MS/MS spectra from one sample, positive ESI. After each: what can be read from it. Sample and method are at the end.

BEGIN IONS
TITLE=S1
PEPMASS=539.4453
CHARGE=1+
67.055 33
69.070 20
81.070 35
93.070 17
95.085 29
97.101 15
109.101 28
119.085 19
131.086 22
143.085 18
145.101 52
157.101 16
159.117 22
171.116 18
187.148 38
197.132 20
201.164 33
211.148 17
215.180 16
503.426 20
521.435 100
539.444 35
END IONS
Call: Best ion formula, uncertain: C36H59O3+. Observed at 6.4 min.
Peak assignments: 67.055 C5H7+; 69.070 C5H9+; 81.070 C6H9+; 93.070 C7H9+; 95.085 C7H11+; 97.101 C7H13+; 109.101 C8H13+; 119.085 C9H11+; 131.086 C10H11+; 143.085 C11H11+; 145.101 C11H13+; 157.101 C12H13+; 159.117 C12H15+; 171.116 C13H15+; 187.148 C14H19+; 197.132 C15H17+; 201.164 C15H21+; 211.148 C16H19+; 215.180 C16H23+; 503.426 C36H55O+ (2 H2O lost); 521.435 C36H57O2+ (H2O lost); 539.444 precursor

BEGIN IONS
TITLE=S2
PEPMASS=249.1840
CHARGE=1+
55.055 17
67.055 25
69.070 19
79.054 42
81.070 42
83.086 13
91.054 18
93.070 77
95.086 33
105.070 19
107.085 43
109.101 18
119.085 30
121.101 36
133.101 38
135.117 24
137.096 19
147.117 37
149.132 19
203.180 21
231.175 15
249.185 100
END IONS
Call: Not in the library, but it fragments like FA 18:4 offset by -28.0313 = -C2H4. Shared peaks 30, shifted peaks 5. That gives C16H24O2 ([M+H]+). Probably C2H4 fewer (chain two carbons shorter); the site is not known. Treat the relationship as a lead only. Observed at 6.1 min.
Peak assignments: 55.055 C4H7+ (C12H18O2 lost); 67.055 C5H7+ (C11H18O2 lost); 69.070 C5H9+ (C11H16O2 lost); 79.054 C6H7+ (C10H18O2 lost); 81.070 C6H9+ (C10H16O2 lost); 83.086 C6H11+ (C10H14O2 lost); 91.054 C7H7+ (C9H18O2 lost); 93.070 C7H9+ (C9H16O2 lost); 95.086 C7H11+ (C9H14O2 lost); 105.070 C8H9+ (C8H16O2 lost); 107.085 C8H11+ (C8H14O2 lost); 109.101 C8H13+ (C8H12O2 lost); 119.085 C9H11+ (C7H14O2 lost); 121.101 C9H13+ (C7H12O2 lost); 133.101 C10H13+ (C6H12O2 lost); 135.117 C10H15+ (C6H10O2 lost); 137.096 C9H13O+ (C7H12O lost); 147.117 C11H15+ (C5H10O2 lost); 149.132 C11H17+ (C5H8O2 lost); 231.175 C16H23O+ (H2O lost); 249.185 precursor

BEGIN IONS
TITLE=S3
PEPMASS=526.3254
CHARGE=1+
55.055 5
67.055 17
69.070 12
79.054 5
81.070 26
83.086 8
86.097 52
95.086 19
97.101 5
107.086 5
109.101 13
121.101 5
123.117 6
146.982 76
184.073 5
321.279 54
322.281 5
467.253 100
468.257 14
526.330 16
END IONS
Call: Ion formula C26H50NNaO6P+; adduct and structure open. Observed at 6.4 min.
Peak assignments: 55.055 C4H7+; 67.055 C5H7+; 69.070 C5H9+; 79.054 C6H7+; 81.070 C6H9+; 83.086 C6H11+; 86.097 C5H12N+; 95.086 C7H11+; 97.101 C7H13+; 107.086 C8H11+; 109.101 C8H13+; 121.101 C9H13+; 123.117 C9H15+; 146.982 C2H5NaO4P+; 321.279 C21H37O2+; 467.253 C23H41NaO6P+ (C3H9N lost); 526.330 precursor

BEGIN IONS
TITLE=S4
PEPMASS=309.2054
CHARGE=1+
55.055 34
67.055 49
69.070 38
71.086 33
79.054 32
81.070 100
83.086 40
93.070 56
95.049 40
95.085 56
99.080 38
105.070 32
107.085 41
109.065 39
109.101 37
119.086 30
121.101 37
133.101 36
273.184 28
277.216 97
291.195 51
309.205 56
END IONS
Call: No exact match. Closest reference: FA 18:3;O ([M+H]+ 295.2268), shifted by +13.9793 (+O -H2). (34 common, 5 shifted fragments) Likely C18H28O4, observed as [M+H]+. Reads as CH2 oxidized to a carbonyl. The formula is firmer than the structure. Observed at 6.6 min.
Peak assignments: 55.055 C4H7+; 67.055 C5H7+; 69.070 C5H9+; 71.086 C5H11+; 79.054 C6H7+; 81.070 C6H9+; 83.086 C6H11+; 93.070 C7H9+; 95.049 C6H7O+; 95.085 C7H11+; 99.080 C6H11O+; 105.070 C8H9+; 107.085 C8H11+; 109.065 C7H9O+; 109.101 C8H13+; 119.086 C9H11+ (C9H18O4 lost); 121.101 C9H13+ (C9H16O4 lost); 133.101 C10H13+ (C8H16O4 lost); 273.184 C18H25O2+ (2 H2O lost); 291.195 C18H27O3+ (H2O lost); 309.205 precursor

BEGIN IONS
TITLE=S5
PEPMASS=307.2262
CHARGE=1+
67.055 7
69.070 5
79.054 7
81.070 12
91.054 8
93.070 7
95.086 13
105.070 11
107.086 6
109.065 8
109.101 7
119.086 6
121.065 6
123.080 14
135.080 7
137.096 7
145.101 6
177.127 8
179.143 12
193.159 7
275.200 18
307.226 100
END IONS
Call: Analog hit: FA 20:3;O | [M+H-H2O]+ | delta +1.9793 | +O -CH2. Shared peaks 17, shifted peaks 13. Ion formula C19H31O3+. The formula is firmer than the structure. Observed at 6.6 min.
Peak assignments: 67.055 C5H7+; 69.070 C5H9+; 79.054 C6H7+; 81.070 C6H9+; 91.054 C7H7+; 93.070 C7H9+; 95.086 C7H11+; 105.070 C8H9+; 107.086 C8H11+; 109.065 C7H9O+ (C12H22O2 lost); 109.101 C8H13+ (C11H18O3 lost); 119.086 C9H11+ (C10H20O3 lost); 121.065 C8H9O+ (C11H22O2 lost); 123.080 C8H11O+ (C11H20O2 lost); 135.080 C9H11O+ (C10H20O2 lost); 137.096 C9H13O+ (C10H18O2 lost); 145.101 C11H13+ (C8H18O3 lost); 177.127 C12H17O+ (C7H14O2 lost); 179.143 C12H19O+ (C7H12O2 lost); 193.159 C13H21O+ (C6H10O2 lost); 307.226 precursor

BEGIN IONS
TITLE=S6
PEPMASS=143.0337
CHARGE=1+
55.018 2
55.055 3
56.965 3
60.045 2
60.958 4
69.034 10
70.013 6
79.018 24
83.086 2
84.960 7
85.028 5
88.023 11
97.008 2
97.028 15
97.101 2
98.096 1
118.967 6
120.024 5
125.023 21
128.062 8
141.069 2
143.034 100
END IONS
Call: Ion formula C6H7O4+; adduct and structure open. Observed at 6.1 min.
Peak assignments: 55.018 C3H3O+ (C3H4O3 lost); 55.055 C4H7+ (C2O4 lost); 69.034 C4H5O+ (C2H2O3 lost); 79.018 C5H3O+ (CH2O2 + H2O lost); 85.028 C4H5O2+ (C2H2O2 lost); 97.028 C5H5O2+ (CH2O2 lost); 125.023 C6H5O3+ (H2O lost); 143.034 precursor
Candidates for C6H6O4 [M+H]+, with the chance of each: O=c1cc(O)oc(CO)c1: 4%; O=c1ccoc(CO)c1O: 4%; 3-hydroxy-5-(hydroxymethyl)pyran-4-one, O=c1c(O)cocc1CO: 3%; other: 89%

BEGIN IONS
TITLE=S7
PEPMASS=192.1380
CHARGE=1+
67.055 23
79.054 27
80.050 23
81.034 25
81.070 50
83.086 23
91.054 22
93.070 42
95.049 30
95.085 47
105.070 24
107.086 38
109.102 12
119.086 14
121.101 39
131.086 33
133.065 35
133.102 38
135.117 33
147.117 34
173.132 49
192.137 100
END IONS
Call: Ion formula C12H18NO+; adduct and structure open. Observed at 6.1 min.
Peak assignments: 67.055 C5H7+ (C7H11NO lost); 79.054 C6H7+ (C6H11NO lost); 80.050 C5H6N+ (C7H12O lost); 81.034 C5H5O+ (C7H13N lost); 81.070 C6H9+ (C6H9NO lost); 83.086 C6H11+ (C6H7NO lost); 91.054 C7H7+ (C5H11NO lost); 93.070 C7H9+ (C5H9NO lost); 95.049 C6H7O+ (C6H11N lost); 95.085 C7H11+ (C5H7NO lost); 105.070 C8H9+ (C4H9NO lost); 107.086 C8H11+ (C4H7NO lost); 109.102 C8H13+ (C4H5NO lost); 119.086 C9H11+ (C3H7NO lost); 121.101 C9H13+ (C3H5NO lost); 131.086 C10H11+ (C2H7NO lost); 133.065 C9H9O+ (C3H9N lost); 133.102 C10H13+ (C2H5NO lost); 135.117 C10H15+ (C2H3NO lost); 147.117 C11H15+ (CH3NO lost); 192.137 precursor

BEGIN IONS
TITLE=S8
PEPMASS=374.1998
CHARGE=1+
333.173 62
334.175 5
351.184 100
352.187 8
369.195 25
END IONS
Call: Not annotated. Observed at 6.6 min.

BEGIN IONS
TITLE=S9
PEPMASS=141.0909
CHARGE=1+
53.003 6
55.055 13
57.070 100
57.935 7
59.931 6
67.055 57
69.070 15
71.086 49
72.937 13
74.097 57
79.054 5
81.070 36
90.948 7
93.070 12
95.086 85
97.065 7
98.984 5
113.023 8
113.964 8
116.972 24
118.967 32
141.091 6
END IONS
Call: Likely formula C8H12O2 ([M+H]+, ion C8H13O2+). Observed at 6.8 min.
Peak assignments: 53.003 C3HO+ (C5H12O lost); 55.055 C4H7+ (C4H6O2 lost); 57.070 C4H9+ (C4H4O2 lost); 67.055 C5H7+ (C3H6O2 lost); 69.070 C5H9+ (C3H4O2 lost); 71.086 C5H11+ (C3H2O2 lost); 79.054 C6H7+ (C2H6O2 lost); 81.070 C6H9+ (C2H4O2 lost); 93.070 C7H9+ (CH4O2 lost); 95.086 C7H11+ (CH2O2 lost); 97.065 C6H9O+ (C2H4O lost); 141.091 precursor

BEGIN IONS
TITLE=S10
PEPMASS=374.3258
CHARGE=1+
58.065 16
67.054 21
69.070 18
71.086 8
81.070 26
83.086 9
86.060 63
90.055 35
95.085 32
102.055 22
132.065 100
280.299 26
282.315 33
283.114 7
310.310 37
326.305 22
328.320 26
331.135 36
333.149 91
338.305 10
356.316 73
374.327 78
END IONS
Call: Likely formula C21H43NO4 ([M+H]+, ion C21H44NO4+). Class: Carboxylic acids and derivatives. Observed at 6.2 min.
Peak assignments: 58.065 C3H8N+; 67.054 C5H7+; 69.070 C5H9+; 71.086 C5H11+; 81.070 C6H9+; 83.086 C6H11+; 86.060 C4H8NO+; 90.055 C3H8NO2+; 95.085 C7H11+; 102.055 C4H8NO2+; 132.065 C5H10NO3+; 280.299 C19H38N+ (C2H6O4 lost); 282.315 C19H40N+ (C2H4O4 lost); 310.310 C20H40NO+ (CH2O2 + H2O lost); 326.305 C20H40NO2+ (CH4O2 lost); 328.320 C20H42NO2+ (CH2O2 lost); 338.305 C21H40NO2+ (2 H2O lost); 356.316 C21H42NO3+ (H2O lost); 374.327 precursor
Candidates for C21H43NO4 [M+H]+, with the chance of each: CCCCCCCCCCCCCCCC(O)C(CO)NC(C)C(=O)O (in silico): 20%; other: 80%

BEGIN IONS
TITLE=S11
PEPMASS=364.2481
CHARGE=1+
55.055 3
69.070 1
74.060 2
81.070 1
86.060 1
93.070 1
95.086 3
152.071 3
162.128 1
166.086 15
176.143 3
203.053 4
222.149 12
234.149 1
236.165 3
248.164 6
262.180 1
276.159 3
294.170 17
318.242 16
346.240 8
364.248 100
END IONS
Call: Likely formula C21H33NO4 ([M+H]+, ion C21H34NO4+). Class: Carboxylic acids and derivatives. Observed at 6.8 min.
Peak assignments: 55.055 C4H7+; 69.070 C5H9+; 74.060 C3H8NO+; 81.070 C6H9+; 86.060 C4H8NO+; 93.070 C7H9+; 95.086 C7H11+; 152.071 C8H10NO2+; 162.128 C11H16N+; 166.086 C9H12NO2+ (C12H22O2 lost); 176.143 C12H18N+ (C9H16O4 lost); 222.149 C13H20NO2+ (C8H14O2 lost); 234.149 C14H20NO2+ (C7H14O2 lost); 236.165 C14H22NO2+ (C7H12O2 lost); 248.164 C15H22NO2+ (C6H12O2 lost); 262.180 C16H24NO2+ (C5H10O2 lost); 276.159 C16H22NO3+ (C5H12O lost); 294.170 C16H24NO4+ (C5H10 lost); 318.242 C20H32NO2+ (CH2O2 lost); 364.248 precursor

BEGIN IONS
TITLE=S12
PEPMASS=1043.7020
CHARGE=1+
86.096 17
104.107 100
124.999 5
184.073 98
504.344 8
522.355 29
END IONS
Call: Ion formula C52H105N2O14P2+; adduct and structure open. Observed at 6.5 min.
Peak assignments: 86.096 C5H12N+; 104.107 C5H14NO+; 124.999 C2H6O4P+; 184.073 C5H15NO4P+; 504.344 C26H51NO6P+

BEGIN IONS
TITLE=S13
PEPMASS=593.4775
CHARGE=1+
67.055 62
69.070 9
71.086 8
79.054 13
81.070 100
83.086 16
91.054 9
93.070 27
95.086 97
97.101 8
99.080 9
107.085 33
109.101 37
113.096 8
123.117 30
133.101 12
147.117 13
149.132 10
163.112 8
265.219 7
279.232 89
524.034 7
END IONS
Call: Ion formula C36H65O6+; adduct and structure open. Observed at 6.9 min.
Peak assignments: 67.055 C5H7+; 69.070 C5H9+; 71.086 C5H11+; 79.054 C6H7+; 81.070 C6H9+; 83.086 C6H11+; 91.054 C7H7+; 93.070 C7H9+; 95.086 C7H11+; 97.101 C7H13+; 99.080 C6H11O+; 107.085 C8H11+; 109.101 C8H13+; 113.096 C7H13O+; 123.117 C9H15+; 133.101 C10H13+; 147.117 C11H15+; 149.132 C11H17+; 163.112 C11H15O+; 279.232 C18H31O2+

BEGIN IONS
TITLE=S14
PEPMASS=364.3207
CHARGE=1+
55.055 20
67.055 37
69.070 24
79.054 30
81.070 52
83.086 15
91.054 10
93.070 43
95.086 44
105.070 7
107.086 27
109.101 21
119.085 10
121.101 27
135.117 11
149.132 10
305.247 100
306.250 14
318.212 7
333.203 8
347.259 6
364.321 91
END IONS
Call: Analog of rosiptor (C=C1CCC2C(CN)C(C3(C)CCC(O)CC3CO)CCC12C); mass difference +42.0470, +C3H6. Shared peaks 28, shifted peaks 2. Ion C23H42NO2+, neutral C23H41NO2. Treat the relationship as a lead only. Observed at 6.4 min.
Peak assignments: 55.055 C4H7+; 67.055 C5H7+; 69.070 C5H9+; 79.054 C6H7+; 81.070 C6H9+; 83.086 C6H11+; 91.054 C7H7+; 93.070 C7H9+; 95.086 C7H11+; 105.070 C8H9+; 107.086 C8H11+; 109.101 C8H13+; 119.085 C9H11+; 121.101 C9H13+; 135.117 C10H15+; 149.132 C11H17+; 364.321 precursor

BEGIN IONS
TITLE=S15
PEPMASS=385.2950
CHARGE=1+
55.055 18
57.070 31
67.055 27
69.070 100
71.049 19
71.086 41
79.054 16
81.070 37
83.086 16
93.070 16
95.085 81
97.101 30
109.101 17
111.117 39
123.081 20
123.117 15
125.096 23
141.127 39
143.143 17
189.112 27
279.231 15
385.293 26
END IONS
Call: Best ion formula, uncertain: C22H41O5+. Observed at 6.3 min.
Peak assignments: 55.055 C4H7+; 57.070 C4H9+; 67.055 C5H7+; 69.070 C5H9+; 71.049 C4H7O+; 71.086 C5H11+; 79.054 C6H7+; 81.070 C6H9+; 83.086 C6H11+; 93.070 C7H9+; 95.085 C7H11+; 97.101 C7H13+; 109.101 C8H13+; 111.117 C8H15+; 123.081 C8H11O+; 123.117 C9H15+; 125.096 C8H13O+; 141.127 C9H17O+; 143.143 C9H19O+; 189.112 C9H17O4+ (C13H24O lost); 279.231 C18H31O2+ (C4H10O3 lost); 385.293 precursor

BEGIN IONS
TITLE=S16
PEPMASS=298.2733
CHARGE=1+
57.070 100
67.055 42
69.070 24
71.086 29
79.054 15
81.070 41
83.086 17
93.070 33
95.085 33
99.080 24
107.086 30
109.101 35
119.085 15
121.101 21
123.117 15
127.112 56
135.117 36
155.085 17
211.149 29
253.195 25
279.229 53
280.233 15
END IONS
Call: Ion formula C18H36NO2+; adduct and structure open. Observed at 6.7 min.
Peak assignments: 57.070 C4H9+; 67.055 C5H7+; 69.070 C5H9+; 71.086 C5H11+; 79.054 C6H7+; 81.070 C6H9+; 83.086 C6H11+; 93.070 C7H9+; 95.085 C7H11+; 99.080 C6H11O+ (C12H25NO lost); 107.086 C8H11+ (C10H25NO2 lost); 109.101 C8H13+ (C10H23NO2 lost); 119.085 C9H11+ (C9H25NO2 lost); 121.101 C9H13+ (C9H23NO2 lost); 123.117 C9H15+ (C9H21NO2 lost); 127.112 C8H15O+ (C10H21NO lost); 135.117 C10H15+ (C8H21NO2 lost)

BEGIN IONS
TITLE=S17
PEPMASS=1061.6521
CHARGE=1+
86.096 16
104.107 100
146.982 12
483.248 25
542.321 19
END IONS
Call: Ion formula C52H100N2NaO14P2+; adduct and structure open. Observed at 6.1 min.
Peak assignments: 86.096 C5H12N+; 104.107 C5H14NO+; 146.982 C2H5NaO4P+

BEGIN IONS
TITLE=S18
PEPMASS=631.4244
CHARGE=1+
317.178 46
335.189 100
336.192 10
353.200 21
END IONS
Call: Unknown. Observed at 6.3 min.

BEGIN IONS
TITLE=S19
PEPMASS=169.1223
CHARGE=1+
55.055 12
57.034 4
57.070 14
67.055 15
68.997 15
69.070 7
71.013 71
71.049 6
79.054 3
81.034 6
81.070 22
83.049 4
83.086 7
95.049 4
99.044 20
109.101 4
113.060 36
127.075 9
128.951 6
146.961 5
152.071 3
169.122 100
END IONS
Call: Ion formula C10H17O2+; adduct and structure open. Observed at 6.8 min.
Peak assignments: 55.055 C4H7+ (C6H10O2 lost); 57.034 C3H5O+ (C7H12O lost); 57.070 C4H9+ (C6H8O2 lost); 67.055 C5H7+ (C5H10O2 lost); 68.997 C3HO2+ (C7H16 lost); 69.070 C5H9+ (C5H8O2 lost); 71.013 C3H3O2+ (C7H14 lost); 71.049 C4H7O+ (C6H10O lost); 79.054 C6H7+ (C4H10O2 lost); 81.034 C5H5O+ (C5H12O lost); 81.070 C6H9+ (C4H8O2 lost); 83.049 C5H7O+ (C5H10O lost); 83.086 C6H11+ (C4H6O2 lost); 95.049 C6H7O+ (C4H10O lost); 99.044 C5H7O2+ (C5H10 lost); 109.101 C8H13+ (C2H4O2 lost); 113.060 C6H9O2+ (C4H8 lost); 127.075 C7H11O2+ (C3H6 lost); 169.122 precursor

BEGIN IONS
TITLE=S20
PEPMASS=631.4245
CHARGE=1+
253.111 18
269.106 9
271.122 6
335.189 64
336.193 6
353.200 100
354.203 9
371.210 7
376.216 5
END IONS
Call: No confident match or formula. Observed at 6.8 min.

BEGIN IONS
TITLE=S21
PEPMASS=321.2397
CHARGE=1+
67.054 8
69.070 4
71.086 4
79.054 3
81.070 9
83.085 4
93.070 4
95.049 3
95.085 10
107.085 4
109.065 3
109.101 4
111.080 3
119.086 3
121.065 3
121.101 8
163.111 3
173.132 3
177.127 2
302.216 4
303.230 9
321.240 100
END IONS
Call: Ion formula C18H34NaO3+; adduct and structure open. This ion alone may not settle the call. Observed at 6.5 min.
Peak assignments: 67.054 C5H7+; 69.070 C5H9+; 71.086 C5H11+; 79.054 C6H7+; 81.070 C6H9+; 83.085 C6H11+; 93.070 C7H9+; 95.049 C6H7O+; 95.085 C7H11+; 107.085 C8H11+; 109.065 C7H9O+; 109.101 C8H13+; 111.080 C7H11O+; 119.086 C9H11+; 121.065 C8H9O+; 121.101 C9H13+; 163.111 C11H15O+ (C7H19NaO2 lost); 173.132 C13H17+ (C5H17NaO3 lost); 303.230 C18H32NaO2+ (H2O lost); 321.240 precursor

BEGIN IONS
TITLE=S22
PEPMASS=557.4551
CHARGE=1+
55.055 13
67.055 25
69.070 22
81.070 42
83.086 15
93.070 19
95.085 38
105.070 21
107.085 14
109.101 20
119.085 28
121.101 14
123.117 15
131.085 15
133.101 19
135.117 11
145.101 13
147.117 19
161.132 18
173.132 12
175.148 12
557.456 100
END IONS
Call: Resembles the [M+H]+ spectrum of DG 36:6 (m/z 613.4827); the precursor differs by -C3H4O. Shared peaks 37, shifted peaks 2. So [M+H]+ of C36H60O4. Observed at 6.3 min.
Peak assignments: 55.055 C4H7+; 67.055 C5H7+; 69.070 C5H9+; 81.070 C6H9+; 83.086 C6H11+; 93.070 C7H9+; 95.085 C7H11+; 105.070 C8H9+; 107.085 C8H11+; 109.101 C8H13+; 119.085 C9H11+; 121.101 C9H13+; 123.117 C9H15+; 131.085 C10H11+; 133.101 C10H13+; 135.117 C10H15+; 145.101 C11H13+; 147.117 C11H15+; 161.132 C12H17+; 173.132 C13H17+; 175.148 C13H19+; 557.456 precursor

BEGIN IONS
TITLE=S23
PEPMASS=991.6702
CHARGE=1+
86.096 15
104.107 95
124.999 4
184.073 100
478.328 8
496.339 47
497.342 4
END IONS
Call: Ion formula C48H101N2O14P2+; adduct and structure open. Observed at 6.3 min.
Peak assignments: 86.096 C5H12N+; 104.107 C5H14NO+; 124.999 C2H6O4P+; 184.073 C5H15NO4P+; 478.328 C24H49NO6P+; 496.339 C24H51NO7P+

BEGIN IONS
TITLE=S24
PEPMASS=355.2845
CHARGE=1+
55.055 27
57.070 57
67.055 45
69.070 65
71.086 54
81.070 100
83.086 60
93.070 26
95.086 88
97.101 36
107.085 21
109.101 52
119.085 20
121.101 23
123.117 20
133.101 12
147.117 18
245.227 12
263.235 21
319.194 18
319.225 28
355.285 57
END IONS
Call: Ion formula C21H39O4+; adduct and structure open. Observed at 6.7 min.
Peak assignments: 55.055 C4H7+; 57.070 C4H9+; 67.055 C5H7+; 69.070 C5H9+; 71.086 C5H11+; 81.070 C6H9+; 83.086 C6H11+; 93.070 C7H9+; 95.086 C7H11+; 97.101 C7H13+; 107.085 C8H11+; 109.101 C8H13+; 119.085 C9H11+; 121.101 C9H13+; 123.117 C9H15+; 133.101 C10H13+; 147.117 C11H15+; 245.227 C18H29+ (C3H10O4 lost); 355.285 precursor

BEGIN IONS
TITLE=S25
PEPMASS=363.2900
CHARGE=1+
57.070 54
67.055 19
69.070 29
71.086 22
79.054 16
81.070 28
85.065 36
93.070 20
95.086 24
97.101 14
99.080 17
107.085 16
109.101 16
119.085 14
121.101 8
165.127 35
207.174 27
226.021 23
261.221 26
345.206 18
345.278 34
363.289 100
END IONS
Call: Best ion formula, uncertain: C23H39O3+. Observed at 6.6 min.
Peak assignments: 57.070 C4H9+; 67.055 C5H7+; 69.070 C5H9+; 71.086 C5H11+; 79.054 C6H7+; 81.070 C6H9+; 85.065 C5H9O+; 93.070 C7H9+; 95.086 C7H11+; 97.101 C7H13+; 99.080 C6H11O+; 107.085 C8H11+; 109.101 C8H13+; 119.085 C9H11+; 121.101 C9H13+; 165.127 C11H17O+ (C12H22O2 lost); 207.174 C14H23O+ (C9H16O2 lost); 261.221 C18H29O+ (C5H10O2 lost); 345.278 C23H37O2+ (H2O lost); 363.289 precursor

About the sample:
Source given for the study: C57BL/6N
MS platform: Q Exactive
Sample metadata: latitude and longitude as deposited: 42.06 N, 87.67 W; time: post stress; extract: methanol-water (1:1); material: control food; method: C18 reverse phase, positive mode, Q Exactive
Data set: ONR Primary - Stool
Repository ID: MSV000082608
